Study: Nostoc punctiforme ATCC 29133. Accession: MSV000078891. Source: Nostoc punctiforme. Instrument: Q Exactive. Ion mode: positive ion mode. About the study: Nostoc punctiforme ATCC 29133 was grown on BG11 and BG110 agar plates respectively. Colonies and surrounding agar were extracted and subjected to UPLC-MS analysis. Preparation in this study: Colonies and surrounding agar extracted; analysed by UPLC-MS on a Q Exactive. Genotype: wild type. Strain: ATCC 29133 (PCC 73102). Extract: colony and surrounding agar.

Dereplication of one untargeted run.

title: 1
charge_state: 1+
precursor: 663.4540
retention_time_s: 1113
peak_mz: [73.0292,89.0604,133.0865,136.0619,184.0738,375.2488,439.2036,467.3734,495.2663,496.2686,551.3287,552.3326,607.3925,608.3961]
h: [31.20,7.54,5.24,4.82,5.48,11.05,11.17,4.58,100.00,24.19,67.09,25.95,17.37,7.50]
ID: Composition C42H64O4P+; not identified further. (p = 0.99).
Assigned peaks: 439.2036 = C26H32O4P+; 495.2663 = C30H40O4P+; 551.3287 = C34H48O4P+; 607.3925 = C38H56O4P+

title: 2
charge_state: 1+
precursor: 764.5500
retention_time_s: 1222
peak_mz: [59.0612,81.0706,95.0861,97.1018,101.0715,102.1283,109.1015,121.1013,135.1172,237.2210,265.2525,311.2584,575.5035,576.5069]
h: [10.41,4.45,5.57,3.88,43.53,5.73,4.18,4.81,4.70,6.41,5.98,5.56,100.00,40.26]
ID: Ion C40H79NO10P+, likely [M+NH4]+ of C40H75O10P; structure open. Class: Glycerophospholipids. (p = 0.97).
Assigned peaks: 81.0706 = C6H9+; 95.0861 = C7H11+; 109.1015 = C8H13+; 121.1013 = C9H13+; 135.1172 = C10H15+; 265.2525 = C18H33O+; 311.2584 = C19H35O3+; 575.5035 = C37H67O4+

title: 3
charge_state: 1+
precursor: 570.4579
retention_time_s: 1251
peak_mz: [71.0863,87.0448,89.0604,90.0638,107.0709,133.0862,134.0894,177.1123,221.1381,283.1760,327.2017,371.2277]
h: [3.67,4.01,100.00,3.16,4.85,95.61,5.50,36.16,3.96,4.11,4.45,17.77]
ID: Ion C29H64NO9+, likely [M+NH4]+ of C29H60O9; structure open. Class: Organooxygen compounds. (p = 0.96).
Assigned peaks: 87.0448 = C4H7O2+; 89.0604 = C4H9O2+; 107.0709 = C4H11O3+; 133.0862 = C6H13O3+; 177.1123 = C8H17O4+; 283.1760 = C12H27O7+; 327.2017 = C14H31O8+; 371.2277 = C16H35O9+
Candidates for C29H60O9 [M+NH4]+, with the chance of each: CCCCCCCCCCCC(C)OCCOCCOCCOCCOCCOCCOCCOCCO 26%; CCCCCCCCCCCCCOCCOCCOCCOCCOCCOCCOCCOCCO 14%; CCCCCCCCCCC(CC)OCCOCCOCCOCCOCCOCCOCCOCCO (in silico) 4%; CCCCCCC(CCCCCC)OCCOCCOCCOCCOCCOCCOCCOCCO (in silico) 3%; none of these 53%

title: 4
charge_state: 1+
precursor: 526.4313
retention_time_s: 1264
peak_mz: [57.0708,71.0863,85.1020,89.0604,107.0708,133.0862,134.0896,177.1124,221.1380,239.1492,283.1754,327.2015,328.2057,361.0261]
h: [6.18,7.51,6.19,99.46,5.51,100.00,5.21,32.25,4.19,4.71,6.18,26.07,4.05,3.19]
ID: Ion C27H60NO8+, likely [M+NH4]+ of C27H56O8; structure open. Class: Organooxygen compounds. (p = 0.97).
Assigned peaks: 57.0708 = C4H9+; 71.0863 = C5H11+; 85.1020 = C6H13+; 107.0708 = C4H11O3+; 239.1492 = C10H23O6+; 283.1754 = C12H27O7+; 327.2015 = C14H31O8+
Candidates for C27H56O8 [M+NH4]+, with the chance of each: CCCCCCCCCCCCCOCCOCCOCCOCCOCCOCCOCCO 19%; CCCCCCCCCCCC(C)OCCOCCOCCOCCOCCOCCOCCO (in silico) 10%; none of these 71%
